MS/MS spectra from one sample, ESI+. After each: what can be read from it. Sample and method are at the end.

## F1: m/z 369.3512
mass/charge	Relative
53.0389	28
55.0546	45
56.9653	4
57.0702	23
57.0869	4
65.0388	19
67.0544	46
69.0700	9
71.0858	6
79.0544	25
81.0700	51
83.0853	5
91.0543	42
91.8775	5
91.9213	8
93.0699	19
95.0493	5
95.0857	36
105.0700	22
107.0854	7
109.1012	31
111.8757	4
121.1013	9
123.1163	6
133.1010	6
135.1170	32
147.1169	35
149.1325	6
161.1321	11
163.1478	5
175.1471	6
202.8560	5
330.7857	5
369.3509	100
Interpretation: The ion is C27H45+. Class: Steroids and steroid derivatives. Retention time: 10.3 min.
Ranked candidates: 18% Cholestan-3-One, CC(C)CCCC(C)C1CCC2C3CCC4CC(=O)CCC4(C)C3CCC12C as [M+H-H2O]+; 7% 5-beta-cholestan-3-beta,6-beta-diol, CC(C)CCCC(C)C1CCC2C3CC(O)C4CC(O)CCC4(C)C3CCC12C as [M+H-2H2O]+; 6% 5beta-cholestane-3alpha,7alpha-diol, CC(C)CCCC(C)C1CCC2C3C(O)CC4CC(O)CCC4(C)C3CCC12C as [M+H-2H2O]+; 6% 5alpha-Hydroxycholesterol, CC(C)CCCC(C)C1CCC2C3CCC4(O)CC(O)CCC4(C)C3CCC12C as [M+H-2H2O]+; 5% CC(C)CCCC(C)C1CCC2C3CCC4CC(O)CC(O)C4(C)C3CCC12C as [M+H-2H2O]+; 58% not listed
Peak assignments: 53.0389 C4H5+; 55.0546 C4H7+; 57.0702 C4H9+; 65.0388 C5H5+; 67.0544 C5H7+; 69.0700 C5H9+; 71.0858 C5H11+; 79.0544 C6H7+; 81.0700 C6H9+; 83.0853 C6H11+; 91.0543 C7H7+; 93.0699 C7H9+; 95.0857 C7H11+; 105.0700 C8H9+; 107.0854 C8H11+; 109.1012 C8H13+; 121.1013 C9H13+; 123.1163 C9H15+; 133.1010 C10H13+; 135.1170 C10H15+; 147.1169 C11H15+; 149.1325 C11H17+; 161.1321 C12H17+; 163.1478 C12H19+; 369.3509 C27H45+ (precursor)

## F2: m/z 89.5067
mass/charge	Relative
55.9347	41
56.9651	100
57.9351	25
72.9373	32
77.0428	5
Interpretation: Unknown. Retention time: 10.4 min.

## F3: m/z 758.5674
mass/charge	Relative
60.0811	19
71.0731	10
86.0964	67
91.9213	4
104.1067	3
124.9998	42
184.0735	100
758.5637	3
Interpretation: phosphatidylcholine; PC 34:2; C42H80NO8P; [M+H]+. Retention time: 10.5 min.
Peak assignments: 60.0811 C3H10N+; 86.0964 C5H12N+; 124.9998 C2H6O4P+; 184.0735 C5H15NO4P+; 758.5637 C42H81NO8P+ (precursor)

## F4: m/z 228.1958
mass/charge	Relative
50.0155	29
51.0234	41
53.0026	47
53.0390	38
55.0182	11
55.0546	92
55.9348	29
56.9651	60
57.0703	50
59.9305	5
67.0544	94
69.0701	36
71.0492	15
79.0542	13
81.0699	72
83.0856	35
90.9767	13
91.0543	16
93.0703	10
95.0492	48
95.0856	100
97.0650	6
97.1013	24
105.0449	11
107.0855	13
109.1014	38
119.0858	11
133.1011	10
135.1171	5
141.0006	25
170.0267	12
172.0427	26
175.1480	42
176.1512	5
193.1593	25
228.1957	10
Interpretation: The ion is C13H26NO2+. Retention time: 10.6 min.
Peak assignments: 50.0155 C4H2+•; 51.0234 C4H3+; 53.0026 C3HO+; 53.0390 C4H5+; 55.0182 C3H3O+; 55.0546 C4H7+; 57.0703 C4H9+; 67.0544 C5H7+; 69.0701 C5H9+; 71.0492 C4H7O+; 79.0542 C6H7+; 81.0699 C6H9+; 83.0856 C6H11+; 91.0543 C7H7+; 93.0703 C7H9+; 95.0492 C6H7O+; 95.0856 C7H11+; 97.0650 C6H9O+; 97.1013 C7H13+; 107.0855 C8H11+; 109.1014 C8H13+; 119.0858 C9H11+; 133.1011 C10H13+; 135.1171 C10H15+; 175.1480 C13H19+; 193.1593 C13H21O+; 228.1957 C13H26NO2+ (precursor)

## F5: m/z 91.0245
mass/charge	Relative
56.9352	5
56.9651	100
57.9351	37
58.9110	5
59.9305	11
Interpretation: No annotation. Retention time: 10.6 min.

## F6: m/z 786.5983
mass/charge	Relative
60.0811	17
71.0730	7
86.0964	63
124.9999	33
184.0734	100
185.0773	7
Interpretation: PC 36:2, C44H84NO8P, [M+H]+; phosphatidylcholine by its class-specific fragments. Retention time: 10.6 min.
Peak assignments: 60.0811 C3H10N+; 86.0964 C5H12N+; 124.9999 C2H6O4P+; 184.0734 C5H15NO4P+

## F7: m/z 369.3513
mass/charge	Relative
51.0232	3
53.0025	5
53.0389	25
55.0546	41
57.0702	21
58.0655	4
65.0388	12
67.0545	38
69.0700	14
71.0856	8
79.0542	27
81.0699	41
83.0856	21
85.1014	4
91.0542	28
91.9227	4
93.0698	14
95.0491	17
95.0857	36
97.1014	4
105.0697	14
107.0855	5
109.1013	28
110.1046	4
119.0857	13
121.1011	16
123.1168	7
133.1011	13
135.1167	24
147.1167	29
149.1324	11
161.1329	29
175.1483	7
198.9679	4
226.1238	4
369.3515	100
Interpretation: The ion is C27H45+. Class: Steroids and steroid derivatives. Retention time: 10.7 min.
Peak assignments: 51.0232 C4H3+; 53.0389 C4H5+; 55.0546 C4H7+; 57.0702 C4H9+; 65.0388 C5H5+; 67.0545 C5H7+; 69.0700 C5H9+; 71.0856 C5H11+; 79.0542 C6H7+; 81.0699 C6H9+; 83.0856 C6H11+; 85.1014 C6H13+; 91.0542 C7H7+; 93.0698 C7H9+; 95.0857 C7H11+; 97.1014 C7H13+; 105.0697 C8H9+; 107.0855 C8H11+; 109.1013 C8H13+; 119.0857 C9H11+; 121.1011 C9H13+; 123.1168 C9H15+; 133.1011 C10H13+; 135.1167 C10H15+; 147.1167 C11H15+; 149.1324 C11H17+; 161.1329 C12H17+; 175.1483 C13H19+; 369.3515 C27H45+ (precursor)

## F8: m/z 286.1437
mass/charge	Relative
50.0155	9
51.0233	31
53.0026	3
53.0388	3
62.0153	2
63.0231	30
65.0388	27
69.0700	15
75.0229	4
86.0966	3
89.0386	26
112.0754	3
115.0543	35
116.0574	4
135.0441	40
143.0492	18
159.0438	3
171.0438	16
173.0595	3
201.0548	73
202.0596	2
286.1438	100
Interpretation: Tentative: Piperine (C17H19NO3, [M+H]+), O=C(C=CC=Cc1ccc2c(c1)OCO2)N1CCCCC1, or a close isomer. (Alkaloids and derivatives). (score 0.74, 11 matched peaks). Retention time: 10.9 min.
Peak assignments: 69.0700 C5H9+; 86.0966 C5H12N+; 89.0386 C7H5+; 112.0754 C6H10NO+; 115.0543 C9H7+; 135.0441 C8H7O2+; 143.0492 C10H7O+; 159.0438 C10H7O2+; 171.0438 C11H7O2+; 173.0595 C11H9O2+; 201.0548 C12H9O3+; 286.1438 C17H20NO3+ (precursor)

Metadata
Species: Homo sapiens
Mass spectrometer: Q Exactive
Clinical group: first episode psychosis
Material: plasma
Study: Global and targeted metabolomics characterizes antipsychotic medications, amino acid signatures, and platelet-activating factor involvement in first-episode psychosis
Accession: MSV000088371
